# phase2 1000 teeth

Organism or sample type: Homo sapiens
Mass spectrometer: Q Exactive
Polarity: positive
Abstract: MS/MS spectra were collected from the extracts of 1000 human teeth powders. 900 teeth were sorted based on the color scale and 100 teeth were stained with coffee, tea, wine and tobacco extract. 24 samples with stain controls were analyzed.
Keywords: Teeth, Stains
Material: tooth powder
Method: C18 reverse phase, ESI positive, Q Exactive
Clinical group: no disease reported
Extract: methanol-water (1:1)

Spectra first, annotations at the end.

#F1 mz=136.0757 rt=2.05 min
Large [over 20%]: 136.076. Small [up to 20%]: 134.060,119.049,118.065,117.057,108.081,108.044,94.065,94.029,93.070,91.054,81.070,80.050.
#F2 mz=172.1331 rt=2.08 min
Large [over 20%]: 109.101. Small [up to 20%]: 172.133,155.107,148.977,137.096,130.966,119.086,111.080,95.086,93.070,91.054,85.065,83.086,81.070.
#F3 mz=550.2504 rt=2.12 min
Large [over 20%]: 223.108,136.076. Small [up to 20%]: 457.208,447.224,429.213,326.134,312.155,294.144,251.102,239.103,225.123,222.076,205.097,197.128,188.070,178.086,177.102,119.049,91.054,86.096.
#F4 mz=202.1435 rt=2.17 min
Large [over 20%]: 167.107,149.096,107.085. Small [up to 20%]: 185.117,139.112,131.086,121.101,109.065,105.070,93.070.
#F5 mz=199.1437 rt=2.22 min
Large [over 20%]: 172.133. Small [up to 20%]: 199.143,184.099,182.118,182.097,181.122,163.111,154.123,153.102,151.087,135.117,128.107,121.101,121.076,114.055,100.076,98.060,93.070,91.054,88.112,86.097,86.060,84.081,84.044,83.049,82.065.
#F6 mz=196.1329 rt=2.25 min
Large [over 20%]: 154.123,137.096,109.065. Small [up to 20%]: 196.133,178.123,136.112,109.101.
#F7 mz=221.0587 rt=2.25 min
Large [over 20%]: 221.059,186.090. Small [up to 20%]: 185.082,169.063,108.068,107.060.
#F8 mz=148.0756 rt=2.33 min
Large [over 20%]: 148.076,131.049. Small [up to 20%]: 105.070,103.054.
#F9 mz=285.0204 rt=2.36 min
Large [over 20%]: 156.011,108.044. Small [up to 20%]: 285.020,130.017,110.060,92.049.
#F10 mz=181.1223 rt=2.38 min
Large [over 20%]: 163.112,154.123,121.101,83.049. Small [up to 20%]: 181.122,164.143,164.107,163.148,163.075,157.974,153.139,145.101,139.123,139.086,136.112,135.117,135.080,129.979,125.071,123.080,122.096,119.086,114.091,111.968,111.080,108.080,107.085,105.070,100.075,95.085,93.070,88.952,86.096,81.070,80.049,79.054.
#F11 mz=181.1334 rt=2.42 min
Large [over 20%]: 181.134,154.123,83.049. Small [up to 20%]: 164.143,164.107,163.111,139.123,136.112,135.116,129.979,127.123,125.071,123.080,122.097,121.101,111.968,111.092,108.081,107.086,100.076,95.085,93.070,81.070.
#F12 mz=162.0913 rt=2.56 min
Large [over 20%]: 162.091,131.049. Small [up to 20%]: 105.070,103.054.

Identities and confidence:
F1 (136.0757): Composition C8H10NO+; not identified further.
Peak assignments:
- 136.076: C8H10NO+ (precursor)
- 119.049: C8H7O+
- 118.065: C8H8N+
- 108.081: C7H10N+
- 108.044: C6H6NO+
- 94.065: C6H8N+
- 94.029: C5H4NO+
- 93.070: C7H9+
- 91.054: C7H7+
- 81.070: C6H9+
F2 (172.1331): C9H18NO2+; most likely C9H14O2 as [M+NH4]+. No structure assigned.
Peak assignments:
- 172.133: C9H18NO2+ (precursor)
- 155.107: C9H15O2+
- 137.096: C9H13O+
- 119.086: C9H11+
- 109.101: C8H13+
- 95.086: C7H11+
- 83.086: C6H11+
- 81.070: C6H9+
F3 (550.2504): C25H36N5O9+; most likely C25H35N5O9 as [M+H]+. No structure assigned.
Chance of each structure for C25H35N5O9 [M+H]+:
- 0.12 CC(C)CC(NC(=O)C1CCC(=O)N1)C(=O)NC(CO)C(=O)NC(Cc1ccc(O)cc1)C(=O)NCC(=O)O (in silico)
- 0.04 CCC(C)C(NC(=O)C1CCC(=O)N1)C(=O)NC(CO)C(=O)NC(Cc1ccc(O)cc1)C(=O)NCC(=O)O (in silico)
- 0.84 none of these
Peak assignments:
- 312.155: C14H22N3O5+
- 251.102: C12H15N2O4+
- 239.103: C11H15N2O4+
- 225.123: C11H17N2O3+
- 223.108: C11H15N2O3+
- 205.097: C11H13N2O2+
- 197.128: C10H17N2O2+
- 136.076: C8H10NO+
- 86.096: C5H12N+
F4 (202.1435): C10H20NO3+; most likely C10H16O3 as [M+NH4]+. No structure assigned. Likely class: Lactones.
Chance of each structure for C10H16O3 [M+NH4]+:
- 0.17 CC(=O)CCCCC1CCC(=O)O1 (in silico)
- 0.03 CC(=O)CCC1CC(=O)OC1(C)C
- 0.03 6,6-dimethyl-5-(2-oxopropyl)oxan-2-one, CC(=O)CC1CCC(=O)OC1(C)C
- 0.77 none of these
Peak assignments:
- 185.117: C10H17O3+
- 167.107: C10H15O2+
- 149.096: C10H13O+
- 139.112: C9H15O+
- 121.101: C9H13+
- 109.065: C7H9O+
- 107.085: C8H11+
F5 (199.1437): Composition C10H19N2O2+; not identified further.
Peak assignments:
- 199.143: C10H19N2O2+ (precursor)
- 182.118: C10H16NO2+
- 172.133: C9H18NO2+
- 154.123: C9H16NO+
- 153.102: C8H13N2O+
- 151.087: C8H11N2O+
- 121.076: C7H9N2+
- 114.055: C5H8NO2+
- 100.076: C5H10NO+
- 98.060: C5H8NO+
- 86.097: C5H12N+
- 82.065: C5H8N+
F6 (196.1329): Composition C11H18NO2+; not identified further.
Peak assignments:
- 196.133: C11H18NO2+ (precursor)
- 154.123: C9H16NO+
- 137.096: C9H13O+
- 136.112: C9H14N+
- 109.101: C8H13+
- 109.065: C7H9O+
F7 (221.0587): C10H10ClN4+; most likely C10H9ClN4 as [M+H]+. No structure assigned.
Chance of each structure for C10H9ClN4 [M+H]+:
- 0.23 4-N-(6-chloropyridazin-3-yl)benzene-1,4-diamine, Nc1ccc(Nc2ccc(Cl)nn2)cc1
- 0.04 4-N-(5-chloropyrimidin-2-yl)benzene-1,4-diamine, Nc1ccc(Nc2ncc(Cl)cn2)cc1
- 0.03 Nc1ccc(Nc2nccc(Cl)n2)cc1 (in silico)
- 0.70 none of these
Peak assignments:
- 221.059: C10H10ClN4+ (precursor)
- 186.090: C10H10N4+•
- 185.082: C10H9N4+
F8 (148.0756): Composition C9H10NO+; not identified further. Likely class: Cinnamic acids and derivatives.
Peak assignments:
- 148.076: C9H10NO+ (precursor)
- 131.049: C9H7O+
- 105.070: C8H9+
- 103.054: C8H7+
F9 (285.0204): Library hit: Sulfachloropyridazine; C10H9ClN4O2S; [M+H]+; Nc1ccc(S(=O)(=O)Nc2ccc(Cl)nn2)cc1. No standard was run, so an isomer is possible.
Peak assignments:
- 285.020: C10H10ClN4O2S+ (precursor)
- 156.011: C6H6NO2S+ (*S(=O)(=O)c1ccc(N)cc1)
- 130.017: C4H5ClN3+ (*Nc1ccc(Cl)nn1)
- 110.060: C6H8NO+
- 108.044: C6H6NO+
- 92.049: C6H6N+ (*c1ccc(N)cc1)
F10 (181.1223): Composition C11H17O2+; not identified further.
Peak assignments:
- 181.122: C11H17O2+ (precursor)
- 163.112: C11H15O+
- 145.101: C11H13+
- 135.117: C10H15+
- 123.080: C8H11O+
- 121.101: C9H13+
- 119.086: C9H11+
- 107.085: C8H11+
- 105.070: C8H9+
- 95.085: C7H11+
- 93.070: C7H9+
- 83.049: C5H7O+
- 81.070: C6H9+
- 79.054: C6H7+
F11 (181.1334): Composition C10H17N2O+; not identified further.
Peak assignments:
- 181.134: C10H17N2O+ (precursor)
- 164.107: C10H14NO+
- 154.123: C9H16NO+
- 123.080: C8H11O+
- 121.101: C9H13+
- 111.092: C6H11N2+
- 100.076: C5H10NO+
- 83.049: C5H7O+
F12 (162.0913): Composition C10H12NO+; not identified further.
Peak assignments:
- 162.091: C10H12NO+ (precursor)
- 131.049: C9H7O+
- 105.070: C8H9+
- 103.054: C8H7+
